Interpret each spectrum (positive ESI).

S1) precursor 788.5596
- large [>30%]: 184.072 [C5H15NO4P+],770.571,647.500
- medium [10-30%]: 770.508,771.571,339.286 [C21H39O3+],91.053
- small [<10%]: 765.012,648.501,131.086 [C10H11+],55.018 [C3H3O+],779.991,120.965,67.052,428.261,363.106,760.471,688.399,55.055 [C4H7+],727.453,541.241,776.479,771.520,340.293,580.959,710.499,721.514 [C42H74O7P+ (loss of C4H5N)],663.483
What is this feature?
Lipid: PC O-38:8 (C46H78NO7P, [M+H]+).

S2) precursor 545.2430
- large [>30%]: 481.225,463.213
- medium [10-30%]: 482.227,504.241 [C30H33FN2O4+•],486.223 [C31H31FO4+•],123.080 [C8H11O+],499.241 [C31H32FN2O3+ (loss of CH2O2)]
- small [<10%]: 479.207,464.218,468.200 [C30H27FNO3+ (loss of C2H7NO2)],205.080 [C7H13N2O5+],527.227,253.140 [C18H18F+],422.186,369.216,440.195,383.240,99.045 [C5H7O2+],498.186,499.138,181.007,509.070,404.175,527.270,402.180,441.219,369.265,416.156
Annotation?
Level 4: C32H34FN2O5+.

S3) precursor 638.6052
- large [>30%]: 638.607 [precursor],283.262 [C18H35O2+],311.293 [C20H39O2+]
- small [<10%]: 284.267,46.066,312.297,100.112
Best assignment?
The ion is C40H80NO4+. Confidence 0.95.

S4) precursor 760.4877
- large [>30%]: 760.490 [precursor],184.072 [C5H15NO4P+]
- medium [10-30%]: 164.008,717.452 [C41H66O8P+ (loss of C2H5N)],120.967 [C2H2O4P+]
- small [<10%]: 619.463,186.074,547.457,204.087 [C8H14NO5+],474.790,620.463,527.333,72.083,645.936,597.483,81.069 [C6H9+],430.774,701.441 [C40H64NO7P+•],451.295 [C26H44O4P+],742.557,526.320,185.072,450.292,86.096 [C5H12N+],482.311,755.529,697.158,619.518
Identity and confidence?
The ion is best explained as C43H71NO8P+.

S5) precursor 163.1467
- large [>30%]: 79.054 [C6H7+ (loss of C6H12)],91.054 [C7H7+ (loss of C5H12)],93.069 [C7H9+ (loss of C5H10)],77.038 [C6H5+ (loss of C6H14)],81.070 [C6H9+ (loss of C6H10)]
- medium [10-30%]: 41.039 [C3H5+],121.100 [C9H13+ (loss of C3H6)],105.068,61.927,95.085 [C7H11+ (loss of C5H8)],102.953,105.032,107.086 [C8H11+ (loss of C4H8)],117.966,148.085
- small [<10%]: 51.023 [C4H3+],55.054 [C4H7+],70.066,69.069 [C5H9+ (loss of C7H10)],115.050,134.893,59.930,67.053,119.126,118.923,107.050
What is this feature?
The ion is C12H19+. Confidence 1.00.

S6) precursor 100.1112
- large [>30%]: 44.051 [C2H6N+ (loss of C4H8)],71.930,100.112 [precursor],55.055 [C4H7+ (loss of C2H7N)],72.937,72.081 [C4H10N+ (loss of C2H4)]
- medium [10-30%]: 69.036,71.950,41.039 [C3H5+ (loss of C3H9N)],55.934
- small [<10%]: 98.058,80.055,57.936
Annotation?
Ion C6H14N+, likely [M+H]+ of C6H13N; structure open. Confidence 0.96.
Ranked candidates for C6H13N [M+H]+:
  CC1CCCCN1: 23%
  4-Methylpiperidine, CC1CCNCC1: 6%
  Hexamethyleneimine, C1CCCNCC1: 5%
  Cyclohexylamine, NC1CCCCC1: 5%
  something else: 61%

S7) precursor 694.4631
- large [>30%]: 184.073 [C5H15NO4P+],694.464 [precursor]
- small [<10%]: 185.078,414.251,46.065
What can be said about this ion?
The ion is C35H69NO10P+. Confidence 0.99.

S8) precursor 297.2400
- large [>30%]: 95.085 [C7H11+],83.086 [C6H11+],55.055 [C4H7+],135.116 [C10H15+],81.070 [C6H9+],67.054 [C5H7+],71.049 [C4H7O+],109.064,109.102 [C8H13+],97.066,139.111 [C9H15O+],43.055,145.101 [C11H13+],45.034,183.134,179.141,97.102 [C7H13+],55.018 [C3H3O+],165.127
- medium [10-30%]: 149.130,137.130,171.105,69.069 [C5H9+],93.069 [C7H9+],261.220 [C18H29O+ (loss of 2 H2O)],91.052,45.016,135.079 [C9H11O+]
Identity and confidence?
[M+H]+ of C18H32O3. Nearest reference: FA 18:2;O; the fit is partial.

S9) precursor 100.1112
- large [>30%]: 44.051 [C2H6N+ (loss of C4H8)],71.929
- medium [10-30%]: 55.055 [C4H7+ (loss of C2H7N)],72.081 [C4H10N+ (loss of C2H4)],100.112 [precursor],55.935,41.040 [C3H5+ (loss of C3H9N)]
- small [<10%]: 58.030,72.935,67.041,70.065 [C4H8N+ (loss of C2H6)],58.941,83.085 [C6H11+ (loss of NH3)],57.934,69.031,42.034,82.062
Annotation?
Ion C6H14N+, likely [M+H]+ of C6H13N; structure open. Confidence 0.95.
Ranked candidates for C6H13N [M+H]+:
  CC1CCCCN1: 23%
  4-Methylpiperidine, CC1CCNCC1: 6%
  Hexamethyleneimine, C1CCCNCC1: 5%
  Cyclohexylamine, NC1CCCCC1: 5%
  something else: 61%

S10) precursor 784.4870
- large [>30%]: 784.489 [precursor],184.072 [C5H15NO4P+],86.096 [C5H12N+],514.262
- medium [10-30%]: 711.534,766.571,185.078,652.462,738.452 [C43H65NO7P+ (loss of C2H6O)],647.343,528.475 [C35H62NO2+],104.107 [C5H14NO+],738.475,760.978,330.051 [C16H13NO5P+],776.030,544.230
- small [<10%]: 305.975,561.260 [C30H42O8P+],704.517,767.562,442.179 [C24H29NO5P+],712.531,560.269,777.528,321.030 [C18H10O4P+],390.985,765.994
Best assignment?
Formula only (level 4): ion C45H71NO8P+; adduct uncertain.

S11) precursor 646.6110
- large [>30%]: 262.252 [C18H32N+],264.267 [C18H34N+]
- medium [10-30%]: 628.599 [C42H78NO2+ (loss of H2O)],280.261
- small [<10%]: 646.609 [precursor],263.252,629.612,109.102 [C8H13+],358.691,265.265,297.129,462.730,317.195,615.460,595.047,86.095,357.238,429.364,69.070,81.070
Identity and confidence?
Lipid Cer 42:3;O2 (C42H79NO3, [M+H]+); chains and positions are not fixed. Confidence 0.94.

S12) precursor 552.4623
- large [>30%]: 517.424 [C33H57O4+ (loss of H2O + NH3)],257.212 [C15H29O3+]
- medium [10-30%]: 261.220 [C18H29O+],335.256 [C21H35O3+],317.247,337.274 [C21H37O3+],109.100 [C8H13+],93.069 [C7H9+],81.070 [C6H9+],201.161
- small [<10%]: 162.133,263.233,205.189,518.428,95.086 [C7H11+],133.099,135.114,163.148 [C12H19+],237.211,243.210 [C18H27+],500.456,57.071 [C4H9+],141.089,159.115,255.195 [C15H27O3+],430.756,123.116 [C9H15+],105.068
Annotation?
diacylglycerol; DG 30:3; C33H58O5; [M+NH4]+.

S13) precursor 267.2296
- large [>30%]: 69.070 [C5H9+],81.069 [C6H9+],55.055 [C4H7+],95.086 [C7H11+],83.086 [C6H11+],97.101 [C7H13+],67.055 [C5H7+],109.099
- medium [10-30%]: 267.226,93.071,133.100 [C10H13+],119.084,71.084 [C5H11+],57.071,43.018 [C2H3O+],207.208,207.163,139.110 [C9H15O+],167.861,117.069 [C9H9+],224.077,43.054 [C3H7+],147.119,137.092,123.116 [C9H15+],123.079,91.055 [C7H7+],165.070
Which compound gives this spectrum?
The ion is C17H31O2+. Class: Fatty Acyls. Confidence 1.00.

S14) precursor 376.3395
- large [>30%]: 85.101 [C6H13+],341.304 [C21H41O3+ (loss of H2O + NH3)],57.070 [C4H9+],95.085 [C7H11+],71.086 [C5H11+],109.101 [C8H13+],97.101 [C7H13+],81.070 [C6H9+]
- medium [10-30%]: 267.266,83.086 [C6H11+],55.055 [C4H7+],123.117 [C9H15+],285.277 [C18H37O2+ (loss of C3H9NO2)],69.070 [C5H9+],57.033 [C3H5O+]
- small [<10%]: 72.080,111.117 [C8H15+],249.255,75.044 [C3H7O2+],107.084 [C8H11+],151.147 [C11H19+],137.130,299.134,76.999,149.126,274.056,98.104,139.146
Which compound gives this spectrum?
The ion is C21H46NO4+. Confidence 1.00.

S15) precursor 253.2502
- large [>30%]: 57.070 [C4H9+],81.070 [C6H9+],69.070 [C5H9+],95.086 [C7H11+],43.055 [C3H7+],71.085 [C5H11+]
- medium [10-30%]: 123.116 [C9H15+],151.004,161.093,121.100 [C9H13+],67.054 [C5H7+],55.018 [C3H3O+],109.097,85.099,97.102 [C7H13+],221.106,71.048 [C4H7O+]
- small [<10%]: 83.048 [C5H7O+],55.055 [C4H7+],133.873,207.198,83.076,117.882,179.169
Annotation?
The ion is C17H33O+. Confidence 1.00.

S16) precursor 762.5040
- large [>30%]: 762.502 [precursor],744.492 [C43H71NO7P+ (loss of H2O)]
- medium [10-30%]: 184.072 [C5H15NO4P+],701.457 [C41H66O7P+ (loss of C2H7NO)]
- small [<10%]: 621.482,185.074,719.455 [C40H66NO8P+•],140.066,167.117,341.319 [C25H41+],744.588,164.010 [C4H7NO4P+],603.474,727.899,595.033,639.482,745.487,679.468 [C39H68O7P+ (loss of C4H5NO)],81.068,417.231,690.430,582.489,131.086 [C10H11+],702.460,143.107 [C8H15O2+],747.555,708.434,384.251
What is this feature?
Precursor ion composition C43H73NO8P+; no structure assigned.

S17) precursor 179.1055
- large [>30%]: 119.086 [C9H11+ (loss of C2H4O2)],91.054 [C7H7+ (loss of C4H8O2)]
- medium [10-30%]: 105.069 [C8H9+ (loss of C3H6O2)],79.054 [C6H7+],57.033 [C3H5O+],132.904,137.093,95.086 [C7H11+ (loss of C4H4O2)]
- small [<10%]: 109.064 [C7H9O+ (loss of C4H6O)],67.053 [C5H7+],40.988,95.048 [C6H7O+ (loss of C5H8O)],161.097 [C11H13O+ (loss of H2O)],119.003,81.069
Annotation?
The ion is C11H15O2+. Confidence 1.00.

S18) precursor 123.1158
- large [>30%]: 81.070 [C6H9+ (loss of C3H6)],67.055 [C5H7+ (loss of C4H8)],79.055 [C6H7+ (loss of C3H8)]
- medium [10-30%]: 41.039 [C3H5+ (loss of C6H10)],53.038 [C4H5+ (loss of C5H10)],93.068,55.054 [C4H7+ (loss of C5H8)],43.054 [C3H7+ (loss of C6H8)],55.018,43.018,65.038 [C5H5+ (loss of C4H10)]
- small [<10%]: 68.995,77.040,105.069,95.088,96.047
What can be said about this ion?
The ion is C9H15+. Confidence 1.00.

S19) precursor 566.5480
- large [>30%]: 264.267 [C18H34N+]
- medium [10-30%]: 236.237 [C16H30N+],548.539 [C36H70NO2+ (loss of H2O)]
- small [<10%]: 495.417,265.271,531.438,219.172,95.085 [C7H11+],513.429,149.131 [C11H17+],237.185 [C15H25O2+],99.081 [C6H11O+],237.239,282.277,251.200,97.102,104.106,123.116,317.205,167.104,373.312,263.234,153.089,73.065,89.060,343.218,72.090,477.404
Annotation?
Head-group and chain ions give ceramide: Cer 18:1;O2/18:0, C36H71NO3, [M+H]+.

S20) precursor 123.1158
- large [>30%]: 67.055 [C5H7+ (loss of C4H8)],79.055 [C6H7+ (loss of C3H8)],81.069 [C6H9+ (loss of C3H6)],55.055 [C4H7+ (loss of C5H8)],41.039 [C3H5+ (loss of C6H10)],77.039
- medium [10-30%]: 65.039 [C5H5+ (loss of C4H10)],53.038 [C4H5+ (loss of C5H10)],95.084
- small [<10%]: 81.937,43.018,57.069
Identity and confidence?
The ion is C9H15+. Confidence 1.00.

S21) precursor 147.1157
- large [>30%]: 91.054 [C7H7+ (loss of C4H8)],59.931,105.071 [C8H9+ (loss of C3H6)],57.935,117.070 [C9H9+ (loss of C2H6)],41.039 [C3H5+],73.929,119.084 [C9H11+ (loss of C2H4)],79.055 [C6H7+ (loss of C5H8)]
- medium [10-30%]: 71.952,103.054 [C8H7+ (loss of C3H8)],67.055 [C5H7+ (loss of C6H8)],68.936,77.038 [C6H5+ (loss of C5H10)]
- small [<10%]: 132.065,55.054 [C4H7+ (loss of C7H8)],90.905,147.115 [precursor],55.934,130.025,129.074,131.089,118.078,102.953,64.927,60.079,91.106,93.069
What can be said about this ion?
The ion is C11H15+. Confidence 0.99.

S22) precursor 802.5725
- large [>30%]: 184.072 [C5H15NO4P+]
- small [<10%]: 619.471,743.458,125.000,86.096,662.673
Annotation?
Precursor ion composition C47H81NO7P+; no structure assigned.

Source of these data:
Source: Homo sapiens
Acquired on: 6545 Q-TOF LC/MS
Project: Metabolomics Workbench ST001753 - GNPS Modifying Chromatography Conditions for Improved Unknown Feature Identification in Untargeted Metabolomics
Keywords: GNPS
